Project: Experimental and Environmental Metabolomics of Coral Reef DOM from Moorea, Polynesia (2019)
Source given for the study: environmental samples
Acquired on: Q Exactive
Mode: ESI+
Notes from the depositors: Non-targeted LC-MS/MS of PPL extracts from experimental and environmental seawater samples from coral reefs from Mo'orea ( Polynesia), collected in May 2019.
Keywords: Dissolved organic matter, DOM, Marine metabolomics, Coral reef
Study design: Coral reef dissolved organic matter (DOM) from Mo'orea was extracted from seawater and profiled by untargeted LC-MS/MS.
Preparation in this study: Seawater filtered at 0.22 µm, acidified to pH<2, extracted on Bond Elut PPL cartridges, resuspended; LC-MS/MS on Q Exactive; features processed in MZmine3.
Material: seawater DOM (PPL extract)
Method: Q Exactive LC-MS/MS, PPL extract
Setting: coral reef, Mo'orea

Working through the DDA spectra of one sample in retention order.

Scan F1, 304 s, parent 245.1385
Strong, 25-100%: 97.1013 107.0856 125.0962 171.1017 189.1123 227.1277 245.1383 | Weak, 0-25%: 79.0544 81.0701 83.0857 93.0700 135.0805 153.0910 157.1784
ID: Level 3: related to the [M+H]+ ion of Diethyl 2-methyl-3-oxosuccinate, CCOC(=O)C(=O)C(C)C(=O)OCC, with +C3H6 (+42.0470 Da). Likely C12H20O5, observed as [M+H]+. The scaffold is a hypothesis.
Peaks: 79.0544: C6H7+ (loss of C6H14O5) | 81.0701: C6H9+ (loss of C6H12O5) | 83.0857: C6H11+ (loss of C6H10O5) | 93.0700: C7H9+ (loss of C5H12O5) | 97.1013: C7H13+ (loss of C5H8O5) | 107.0856: C8H11+ (loss of C4H10O5) | 125.0962: C8H13O+ (loss of C4H8O4) | 135.0805: C9H11O+ (loss of C3H10O4) | 153.0910: C9H13O2+ (loss of C3H8O3) | 171.1017: C9H15O3+ (loss of C3H6O2) | 189.1123: C9H17O4+ (loss of C3H4O) | 245.1383: precursor

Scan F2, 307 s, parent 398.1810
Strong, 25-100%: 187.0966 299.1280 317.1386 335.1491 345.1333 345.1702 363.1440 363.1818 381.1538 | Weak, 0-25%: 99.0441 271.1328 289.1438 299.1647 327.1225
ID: Likely formula C19H24O8 ([M+NH4]+, ion C19H28NO8+). Confidence 0.97.
Peaks: 99.0441: C5H7O2+ | 187.0966: C9H15O4+ | 271.1328: C17H19O3+ (loss of C2H9NO5) | 289.1438: C17H21O4+ (loss of C2H7NO4) | 299.1280: C18H19O4+ (loss of CH9NO4) | 317.1386: C18H21O5+ (loss of CH7NO3) | 327.1225: C19H19O5+ (loss of H9NO3) | 335.1491: C18H23O6+ (loss of CH5NO2) | 345.1333: C19H21O6+ (loss of 2 H2O + NH3) | 363.1440: C19H23O7+ (loss of H2O + NH3) | 381.1538: C19H25O8+ (loss of NH3)

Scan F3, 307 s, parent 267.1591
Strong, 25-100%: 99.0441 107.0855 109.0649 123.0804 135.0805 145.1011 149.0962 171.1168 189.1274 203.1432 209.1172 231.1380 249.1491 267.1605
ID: Ion formula C15H23O4+; adduct and structure open. Confidence 1.00.
Peaks: 99.0441: C5H7O2+ (loss of C10H16O2) | 107.0855: C8H11+ (loss of C7H12O4) | 109.0649: C7H9O+ (loss of C8H14O3) | 123.0804: C8H11O+ (loss of C7H12O3) | 135.0805: C9H11O+ (loss of C6H12O3) | 145.1011: C11H13+ (loss of C4H10O4) | 149.0962: C10H13O+ (loss of C5H10O3) | 171.1168: C13H15+ (loss of C2H8O4) | 189.1274: C13H17O+ (loss of C2H6O3) | 203.1432: C14H19O+ (loss of CH2O2 + H2O) | 209.1172: C12H17O3+ (loss of C3H6O) | 231.1380: C15H19O2+ (loss of 2 H2O) | 249.1491: C15H21O3+ (loss of H2O) | 267.1605: precursor

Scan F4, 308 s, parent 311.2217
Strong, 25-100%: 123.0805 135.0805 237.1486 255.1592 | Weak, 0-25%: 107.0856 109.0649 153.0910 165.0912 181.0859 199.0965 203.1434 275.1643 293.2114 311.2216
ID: Ion formula probably C18H31O4+. Confidence 0.73.
Peaks: 107.0856: C8H11+ | 109.0649: C7H9O+ | 123.0805: C8H11O+ (loss of C10H20O3) | 135.0805: C9H11O+ (loss of C9H20O3) | 153.0910: C9H13O2+ (loss of C9H18O2) | 165.0912: C10H13O2+ (loss of C8H18O2) | 181.0859: C10H13O3+ (loss of C8H18O) | 199.0965: C10H15O4+ (loss of C8H16) | 237.1486: C14H21O3+ (loss of C4H10O) | 255.1592: C14H23O4+ (loss of C4H8) | 293.2114: C18H29O3+ (loss of H2O) | 311.2216: precursor

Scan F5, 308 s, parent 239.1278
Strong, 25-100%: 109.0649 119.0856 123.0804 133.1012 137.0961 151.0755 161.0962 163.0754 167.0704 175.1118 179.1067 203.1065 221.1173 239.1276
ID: Likely formula C13H18O4 ([M+H]+, ion C13H19O4+). Confidence 0.81.
Peaks: 109.0649: C7H9O+ (loss of C6H10O3) | 119.0856: C9H11+ (loss of C4H8O4) | 123.0804: C8H11O+ (loss of C5H8O3) | 133.1012: C10H13+ (loss of C3H6O4) | 137.0961: C9H13O+ (loss of C4H6O3) | 151.0755: C9H11O2+ (loss of C4H8O2) | 161.0962: C11H13O+ (loss of C2H6O3) | 163.0754: C10H11O2+ (loss of C3H8O2) | 167.0704: C9H11O3+ (loss of C4H8O) | 175.1118: C12H15O+ (loss of CH2O2 + H2O) | 179.1067: C11H15O2+ (loss of C2H4O2) | 203.1065: C13H15O2+ (loss of 2 H2O) | 221.1173: C13H17O3+ (loss of H2O) | 239.1276: precursor

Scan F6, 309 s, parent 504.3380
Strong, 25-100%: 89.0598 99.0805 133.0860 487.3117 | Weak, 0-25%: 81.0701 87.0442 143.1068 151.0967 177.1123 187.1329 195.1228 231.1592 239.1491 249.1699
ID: Likely formula C22H46O11 ([M+NH4]+, ion C22H50NO11+). Confidence 1.00.
Peaks: 81.0701: C6H9+ | 87.0442: C4H7O2+ | 89.0598: C4H9O2+ | 99.0805: C6H11O+ | 133.0860: C6H13O3+ | 143.1068: C8H15O2+ | 151.0967: C6H15O4+ | 177.1123: C8H17O4+ | 187.1329: C10H19O3+ | 195.1228: C8H19O5+ | 231.1592: C12H23O4+ | 239.1491: C10H23O6+ | 249.1699: C12H25O5+ | 487.3117: C22H47O11+ (loss of NH3)

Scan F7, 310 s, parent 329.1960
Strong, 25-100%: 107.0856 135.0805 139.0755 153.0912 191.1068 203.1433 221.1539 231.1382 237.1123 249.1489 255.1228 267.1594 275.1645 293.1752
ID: Ion formula C17H29O6+; adduct and structure open. Confidence 0.99.
Peaks: 107.0856: C8H11+ | 135.0805: C9H11O+ (loss of C8H18O5) | 139.0755: C8H11O2+ (loss of C9H18O4) | 153.0912: C9H13O2+ (loss of C8H16O4) | 203.1433: C14H19O+ (loss of C3H10O5) | 221.1539: C14H21O2+ (loss of C3H8O4) | 231.1382: C15H19O2+ (loss of C2H10O4) | 249.1489: C15H21O3+ (loss of C2H8O3) | 255.1228: C13H19O5+ (loss of C4H10O) | 267.1594: C15H23O4+ (loss of C2H6O2) | 275.1645: C17H23O3+ (loss of 3 H2O) | 293.1752: C17H25O4+ (loss of 2 H2O)

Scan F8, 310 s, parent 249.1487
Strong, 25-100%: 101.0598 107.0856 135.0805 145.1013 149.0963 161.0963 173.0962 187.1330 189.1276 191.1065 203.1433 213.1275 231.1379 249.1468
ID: Unassigned.

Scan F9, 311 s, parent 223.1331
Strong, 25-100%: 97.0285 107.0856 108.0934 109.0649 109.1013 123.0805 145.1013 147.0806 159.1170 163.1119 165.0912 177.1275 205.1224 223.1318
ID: Likely formula C13H18O3 ([M+H]+, ion C13H19O3+). Confidence 0.81.
Peaks: 97.0285: C5H5O2+ (loss of C8H14O) | 107.0856: C8H11+ (loss of C5H8O3) | 109.0649: C7H9O+ (loss of C6H10O2) | 109.1013: C8H13+ (loss of C5H6O3) | 123.0805: C8H11O+ (loss of C5H8O2) | 145.1013: C11H13+ (loss of C2H6O3) | 147.0806: C10H11O+ (loss of C3H8O2) | 159.1170: C12H15+ (loss of CH2O2 + H2O) | 163.1119: C11H15O+ (loss of C2H4O2) | 165.0912: C10H13O2+ (loss of C3H6O) | 177.1275: C12H17O+ (loss of CH2O2) | 205.1224: C13H17O2+ (loss of H2O) | 223.1318: precursor

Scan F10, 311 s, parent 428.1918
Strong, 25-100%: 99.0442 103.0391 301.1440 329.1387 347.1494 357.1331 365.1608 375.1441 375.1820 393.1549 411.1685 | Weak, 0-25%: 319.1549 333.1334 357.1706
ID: Ion formula C20H30NO9+; adduct and structure open. Confidence 1.00.
Peaks: 99.0442: C5H7O2+ | 103.0391: C4H7O3+ | 301.1440: C18H21O4+ (loss of C2H9NO5) | 319.1549: C18H23O5+ (loss of C2H7NO4) | 329.1387: C19H21O5+ (loss of CH9NO4) | 333.1334: C18H21O6+ (loss of C2H9NO3) | 347.1494: C19H23O6+ (loss of CH7NO3) | 357.1331: C20H21O6+ (loss of H9NO3) | 365.1608: C19H25O7+ (loss of CH5NO2) | 375.1441: C20H23O7+ (loss of 2 H2O + NH3) | 393.1549: C20H25O8+ (loss of H2O + NH3)

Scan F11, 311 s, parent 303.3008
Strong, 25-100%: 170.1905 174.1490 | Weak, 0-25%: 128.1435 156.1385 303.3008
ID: Likely formula C17H38N2O2 ([M+H]+, ion C17H39N2O2+). Confidence 0.94.
Chance of each structure for C17H38N2O2 [M+H]+: 0.11 CCCCN(CCCC)CC(C)N(CC(C)O)CC(C)O | 0.03 CCCCN(CCCC)C(C)CN(CC(C)O)CC(C)O | 0.03 CCCCN(CCCC)C(CC)N(CC(C)O)CC(C)O (in silico) | 0.03 CCCCN(CCCC)CCCN(CC(C)O)CC(C)O | 0.80 not listed
Peaks: 128.1435: C8H18N+ (loss of C9H21NO2) | 156.1385: C9H18NO+ (loss of C8H21NO) | 170.1905: C11H24N+ (loss of C6H15NO2) | 174.1490: C9H20NO2+ (loss of C8H19N) | 303.3008: precursor

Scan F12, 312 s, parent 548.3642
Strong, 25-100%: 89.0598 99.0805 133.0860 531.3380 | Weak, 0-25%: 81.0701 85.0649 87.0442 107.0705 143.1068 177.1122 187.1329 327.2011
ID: Likely formula C24H50O12 ([M+NH4]+, ion C24H54NO12+). Confidence 0.99.
Peaks: 81.0701: C6H9+ | 85.0649: C5H9O+ | 87.0442: C4H7O2+ | 89.0598: C4H9O2+ | 99.0805: C6H11O+ | 107.0705: C4H11O3+ | 133.0860: C6H13O3+ | 143.1068: C8H15O2+ | 177.1122: C8H17O4+ | 187.1329: C10H19O3+ | 327.2011: C14H31O8+ | 531.3380: C24H51O12+ (loss of NH3)

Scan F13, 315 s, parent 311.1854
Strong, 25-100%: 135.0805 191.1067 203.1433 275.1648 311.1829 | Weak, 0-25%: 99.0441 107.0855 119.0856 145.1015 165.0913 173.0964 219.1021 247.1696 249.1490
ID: Unassigned.

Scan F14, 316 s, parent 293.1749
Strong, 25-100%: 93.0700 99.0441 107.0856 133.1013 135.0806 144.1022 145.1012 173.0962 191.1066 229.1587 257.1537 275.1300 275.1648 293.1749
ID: Ion formula C17H25O4+; adduct and structure open. Confidence 0.99.
Peaks: 93.0700: C7H9+ | 99.0441: C5H7O2+ (loss of C12H18O2) | 107.0856: C8H11+ (loss of C9H14O4) | 133.1013: C10H13+ (loss of C7H12O4) | 135.0806: C9H11O+ (loss of C8H14O3) | 145.1012: C11H13+ (loss of C6H12O4) | 173.0962: C12H13O+ (loss of C5H12O3) | 191.1066: C12H15O2+ (loss of C5H10O2) | 229.1587: C16H21O+ (loss of CH2O2 + H2O) | 257.1537: C17H21O2+ (loss of 2 H2O) | 275.1648: C17H23O3+ (loss of H2O) | 293.1749: precursor

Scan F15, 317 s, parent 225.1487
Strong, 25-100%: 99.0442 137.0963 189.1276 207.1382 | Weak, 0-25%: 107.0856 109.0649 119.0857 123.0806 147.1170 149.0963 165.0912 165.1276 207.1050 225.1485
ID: Likely formula C13H20O3 ([M+H]+, ion C13H21O3+). Confidence 0.90.
Peaks: 99.0442: C5H7O2+ (loss of C8H14O) | 107.0856: C8H11+ (loss of C5H10O3) | 109.0649: C7H9O+ (loss of C6H12O2) | 119.0857: C9H11+ (loss of C4H10O3) | 123.0806: C8H11O+ (loss of C5H10O2) | 137.0963: C9H13O+ (loss of C4H8O2) | 147.1170: C11H15+ (loss of C2H6O3) | 149.0963: C10H13O+ (loss of C3H8O2) | 165.0912: C10H13O2+ (loss of C3H8O) | 165.1276: C11H17O+ (loss of C2H4O2) | 189.1276: C13H17O+ (loss of 2 H2O) | 207.1382: C13H19O2+ (loss of H2O) | 225.1485: precursor

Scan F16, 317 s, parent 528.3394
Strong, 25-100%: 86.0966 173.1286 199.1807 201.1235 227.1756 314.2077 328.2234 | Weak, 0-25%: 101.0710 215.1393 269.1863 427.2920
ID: Likely formula C25H45N5O7 ([M+H]+, ion C25H46N5O7+). Confidence 0.97.
Peaks: 86.0966: C5H12N+ | 101.0710: C4H9N2O+ | 173.1286: C8H17N2O2+ | 199.1807: C11H23N2O+ | 201.1235: C9H17N2O3+ | 215.1393: C10H19N2O3+ | 227.1756: C12H23N2O2+ | 269.1863: C14H25N2O3+ | 314.2077: C15H28N3O4+ | 328.2234: C16H30N3O4+ | 427.2920: C21H39N4O5+ (loss of C4H7NO2)

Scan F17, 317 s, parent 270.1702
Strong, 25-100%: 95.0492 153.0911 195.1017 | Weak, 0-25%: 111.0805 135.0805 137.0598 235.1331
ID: Ion formula C14H24NO4+; adduct and structure open. Confidence 1.00.
Peaks: 95.0492: C6H7O+ (loss of C8H17NO3) | 111.0805: C7H11O+ (loss of C7H13NO3) | 135.0805: C9H11O+ (loss of C5H13NO3) | 137.0598: C8H9O2+ (loss of C6H15NO2) | 153.0911: C9H13O2+ (loss of C5H11NO2) | 195.1017: C11H15O3+ (loss of C3H9NO) | 235.1331: C14H19O3+ (loss of H2O + NH3)

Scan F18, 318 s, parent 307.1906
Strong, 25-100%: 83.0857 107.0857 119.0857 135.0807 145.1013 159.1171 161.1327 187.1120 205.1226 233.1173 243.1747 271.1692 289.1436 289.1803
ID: Ion formula C18H27O4+; adduct and structure open. Confidence 1.00.
Peaks: 83.0857: C6H11+ | 107.0857: C8H11+ | 119.0857: C9H11+ (loss of C9H16O4) | 135.0807: C9H11O+ (loss of C9H16O3) | 145.1013: C11H13+ (loss of C7H14O4) | 159.1171: C12H15+ (loss of C6H12O4) | 161.1327: C12H17+ (loss of C6H10O4) | 187.1120: C13H15O+ (loss of C5H12O3) | 205.1226: C13H17O2+ (loss of C5H10O2) | 233.1173: C14H17O3+ (loss of C4H10O) | 243.1747: C17H23O+ (loss of CH2O2 + H2O) | 271.1692: C18H23O2+ (loss of 2 H2O) | 289.1803: C18H25O3+ (loss of H2O)

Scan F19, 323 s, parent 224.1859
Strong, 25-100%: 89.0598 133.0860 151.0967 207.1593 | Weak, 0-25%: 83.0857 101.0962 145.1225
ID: C10H22O4, seen as [M+NH4]+; assigned to Triethylene glycol monobutyl ether, CCCCOCCOCCOCCO. Confidence 0.96.
Chance of each structure for C10H22O4 [M+NH4]+: 0.96 Triethylene glycol monobutyl ether, CCCCOCCOCCOCCO | 0.04 not listed
Peaks: 83.0857: C6H11+ (loss of C4H15NO4) | 89.0598: C4H9O2+ (loss of C6H17NO2) | 101.0962: C6H13O+ (loss of C4H13NO3) | 145.1225: C8H17O2+ (loss of C2H9NO2) | 151.0967: C6H15O4+ (loss of C4H11N) | 207.1593: C10H23O4+ (loss of NH3)

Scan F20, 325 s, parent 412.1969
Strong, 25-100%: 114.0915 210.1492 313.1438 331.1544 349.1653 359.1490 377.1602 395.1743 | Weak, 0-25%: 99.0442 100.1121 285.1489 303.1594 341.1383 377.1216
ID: Ion formula C20H30NO8+; adduct and structure open. Confidence 1.00.
Peaks: 99.0442: C5H7O2+ | 210.1492: C12H20NO2+ | 285.1489: C18H21O3+ (loss of C2H9NO5) | 303.1594: C18H23O4+ (loss of C2H7NO4) | 313.1438: C19H21O4+ (loss of CH9NO4) | 331.1544: C19H23O5+ (loss of CH7NO3) | 341.1383: C20H21O5+ (loss of H9NO3) | 349.1653: C19H25O6+ (loss of CH5NO2) | 359.1490: C20H23O6+ (loss of 2 H2O + NH3) | 377.1602: C20H25O7+ (loss of H2O + NH3)

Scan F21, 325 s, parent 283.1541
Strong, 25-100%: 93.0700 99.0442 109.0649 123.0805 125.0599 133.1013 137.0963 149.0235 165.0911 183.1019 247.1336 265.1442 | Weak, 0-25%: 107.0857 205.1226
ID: Ion formula C15H23O5+; adduct and structure open. Confidence 1.00.
Peaks: 93.0700: C7H9+ (loss of C8H14O5) | 99.0442: C5H7O2+ (loss of C10H16O3) | 107.0857: C8H11+ (loss of C7H12O5) | 109.0649: C7H9O+ (loss of C8H14O4) | 123.0805: C8H11O+ (loss of C7H12O4) | 125.0599: C7H9O2+ (loss of C8H14O3) | 133.1013: C10H13+ (loss of C5H10O5) | 137.0963: C9H13O+ (loss of C6H10O4) | 149.0235: C8H5O3+ (loss of C7H18O2) | 165.0911: C10H13O2+ (loss of C5H10O3) | 183.1019: C10H15O3+ (loss of C5H8O2) | 205.1226: C13H17O2+ (loss of C2H6O3) | 247.1336: C15H19O3+ (loss of 2 H2O) | 265.1442: C15H21O4+ (loss of H2O)

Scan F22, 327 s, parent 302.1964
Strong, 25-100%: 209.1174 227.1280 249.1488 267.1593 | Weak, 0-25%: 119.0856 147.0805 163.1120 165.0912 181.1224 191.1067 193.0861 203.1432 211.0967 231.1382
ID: Ion formula C15H28NO5+; adduct and structure open. Confidence 1.00.
Peaks: 119.0856: C9H11+ (loss of C6H17NO5) | 147.0805: C10H11O+ (loss of C5H17NO4) | 163.1120: C11H15O+ (loss of C4H13NO4) | 165.0912: C10H13O2+ (loss of C5H15NO3) | 181.1224: C11H17O2+ (loss of C4H11NO3) | 191.1067: C12H15O2+ (loss of C3H13NO3) | 203.1432: C14H19O+ (loss of CH9NO4) | 209.1174: C12H17O3+ (loss of C3H11NO2) | 227.1280: C12H19O4+ (loss of C3H9NO) | 231.1382: C15H19O2+ (loss of H9NO3) | 249.1488: C15H21O3+ (loss of 2 H2O + NH3) | 267.1593: C15H23O4+ (loss of H2O + NH3)

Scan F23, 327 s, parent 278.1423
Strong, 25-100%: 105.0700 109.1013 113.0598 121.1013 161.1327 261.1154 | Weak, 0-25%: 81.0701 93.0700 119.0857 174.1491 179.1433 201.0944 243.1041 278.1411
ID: Likely formula C12H20O4S ([M+NH4]+, ion C12H24NO4S+). Confidence 0.87.
Peaks: 81.0701: C6H9+ (loss of C6H15NO4S) | 93.0700: C7H9+ (loss of C5H15NO4S) | 105.0700: C8H9+ (loss of C4H15NO4S) | 109.1013: C8H13+ (loss of C4H11NO4S) | 113.0598: C6H9O2+ (loss of C6H15NO2S) | 119.0857: C9H11+ (loss of C3H13NO4S) | 121.1013: C9H13+ (loss of C3H11NO4S) | 174.1491: C9H20NO2+ (loss of C3H4O2S) | 179.1433: C12H19O+ (loss of H5NO3S) | 201.0944: C10H17O2S+ (loss of C2H7NO2) | 261.1154: C12H21O4S+ (loss of NH3) | 278.1411: precursor

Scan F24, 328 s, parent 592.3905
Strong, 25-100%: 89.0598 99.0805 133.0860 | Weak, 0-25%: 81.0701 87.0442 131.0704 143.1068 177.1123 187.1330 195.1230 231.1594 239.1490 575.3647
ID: Likely formula C26H54O13 ([M+NH4]+, ion C26H58NO13+). Likely class: Organooxygen compounds. Confidence 0.99.
Peaks: 81.0701: C6H9+ | 87.0442: C4H7O2+ | 89.0598: C4H9O2+ | 99.0805: C6H11O+ | 131.0704: C6H11O3+ | 133.0860: C6H13O3+ | 143.1068: C8H15O2+ | 177.1123: C8H17O4+ | 187.1330: C10H19O3+ | 195.1230: C8H19O5+ | 231.1594: C12H23O4+ | 239.1490: C10H23O6+ | 575.3647: C26H55O13+ (loss of NH3)

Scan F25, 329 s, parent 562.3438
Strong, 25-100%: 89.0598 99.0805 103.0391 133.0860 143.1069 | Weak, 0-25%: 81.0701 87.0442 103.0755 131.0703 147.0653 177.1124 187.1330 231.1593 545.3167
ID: Likely formula C24H48O13 ([M+NH4]+, ion C24H52NO13+). Confidence 1.00.
Peaks: 81.0701: C6H9+ | 87.0442: C4H7O2+ | 89.0598: C4H9O2+ | 99.0805: C6H11O+ | 103.0391: C4H7O3+ | 103.0755: C5H11O2+ | 131.0703: C6H11O3+ | 133.0860: C6H13O3+ | 143.1069: C8H15O2+ | 147.0653: C6H11O4+ | 177.1124: C8H17O4+ | 187.1330: C10H19O3+ | 231.1593: C12H23O4+ | 545.3167: C24H49O13+ (loss of NH3)

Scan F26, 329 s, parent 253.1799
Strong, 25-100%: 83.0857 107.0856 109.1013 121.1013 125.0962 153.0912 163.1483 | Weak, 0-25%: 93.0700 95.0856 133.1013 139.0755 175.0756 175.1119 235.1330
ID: Ion formula C15H25O3+; adduct and structure open. Confidence 1.00.
Peaks: 83.0857: C6H11+ (loss of C9H14O3) | 93.0700: C7H9+ (loss of C8H16O3) | 95.0856: C7H11+ (loss of C8H14O3) | 107.0856: C8H11+ (loss of C7H14O3) | 109.1013: C8H13+ (loss of C7H12O3) | 121.1013: C9H13+ (loss of C6H12O3) | 125.0962: C8H13O+ (loss of C7H12O2) | 133.1013: C10H13+ (loss of C5H12O3) | 139.0755: C8H11O2+ (loss of C7H14O) | 153.0912: C9H13O2+ (loss of C6H12O) | 163.1483: C12H19+ (loss of C3H6O3) | 175.1119: C12H15O+ (loss of C3H10O2)

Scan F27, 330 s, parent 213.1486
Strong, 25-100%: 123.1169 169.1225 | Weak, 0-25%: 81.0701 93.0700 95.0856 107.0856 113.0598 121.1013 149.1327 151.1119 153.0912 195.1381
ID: Ion formula C12H21O3+; adduct and structure open. Confidence 1.00.
Peaks: 81.0701: C6H9+ (loss of C6H12O3) | 93.0700: C7H9+ (loss of C5H12O3) | 95.0856: C7H11+ (loss of C5H10O3) | 107.0856: C8H11+ (loss of C4H10O3) | 113.0598: C6H9O2+ (loss of C6H12O) | 121.1013: C9H13+ (loss of C3H8O3) | 123.1169: C9H15+ (loss of C3H6O3) | 149.1327: C11H17+ (loss of CH2O2 + H2O) | 151.1119: C10H15O+ (loss of C2H6O2) | 153.0912: C9H13O2+ (loss of C3H8O) | 169.1225: C10H17O2+ (loss of C2H4O) | 195.1381: C12H19O2+ (loss of H2O)

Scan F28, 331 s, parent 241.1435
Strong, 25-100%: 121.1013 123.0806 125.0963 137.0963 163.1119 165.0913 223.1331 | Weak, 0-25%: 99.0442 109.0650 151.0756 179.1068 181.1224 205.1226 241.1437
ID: Ion formula C13H21O4+; adduct and structure open. Confidence 1.00.
Peaks: 99.0442: C5H7O2+ (loss of C8H14O2) | 109.0650: C7H9O+ (loss of C6H12O3) | 121.1013: C9H13+ (loss of C4H8O4) | 123.0806: C8H11O+ (loss of C5H10O3) | 125.0963: C8H13O+ (loss of C5H8O3) | 137.0963: C9H13O+ (loss of C4H8O3) | 151.0756: C9H11O2+ (loss of C4H10O2) | 163.1119: C11H15O+ (loss of C2H6O3) | 165.0913: C10H13O2+ (loss of C3H8O2) | 179.1068: C11H15O2+ (loss of C2H6O2) | 181.1224: C11H17O2+ (loss of C2H4O2) | 205.1226: C13H17O2+ (loss of 2 H2O) | 223.1331: C13H19O3+ (loss of H2O) | 241.1437: precursor

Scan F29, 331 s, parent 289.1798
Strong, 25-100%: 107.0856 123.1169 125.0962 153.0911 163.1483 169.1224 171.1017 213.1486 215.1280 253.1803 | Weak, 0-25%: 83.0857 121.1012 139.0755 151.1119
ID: Ion formula C18H25O3+; adduct and structure open. Confidence 0.97.
Peaks: 83.0857: C6H11+ | 107.0856: C8H11+ (loss of C10H14O3) | 121.1012: C9H13+ (loss of C9H12O3) | 123.1169: C9H15+ (loss of C9H10O3) | 125.0962: C8H13O+ (loss of C10H12O2) | 139.0755: C8H11O2+ (loss of C10H14O) | 151.1119: C10H15O+ (loss of C8H10O2) | 153.0911: C9H13O2+ (loss of C9H12O) | 163.1483: C12H19+ (loss of C6H6O3) | 169.1224: C10H17O2+ (loss of C8H8O) | 171.1017: C9H15O3+ (loss of C9H10) | 213.1486: C12H21O3+ (loss of C6H4)

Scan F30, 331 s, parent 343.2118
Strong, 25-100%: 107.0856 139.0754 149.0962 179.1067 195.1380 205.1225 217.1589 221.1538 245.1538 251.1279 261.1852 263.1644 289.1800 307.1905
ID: Ion formula C18H31O6+; adduct and structure open. Confidence 1.00.
Peaks: 107.0856: C8H11+ | 139.0754: C8H11O2+ | 149.0962: C10H13O+ (loss of C8H18O5) | 179.1067: C11H15O2+ (loss of C7H16O4) | 195.1380: C12H19O2+ (loss of C6H12O4) | 217.1589: C15H21O+ (loss of C3H10O5) | 221.1538: C14H21O2+ (loss of C4H10O4) | 245.1538: C16H21O2+ (loss of C2H10O4) | 261.1852: C17H25O2+ (loss of CH6O4) | 263.1644: C16H23O3+ (loss of C2H8O3) | 289.1800: C18H25O3+ (loss of 3 H2O) | 307.1905: C18H27O4+ (loss of 2 H2O)
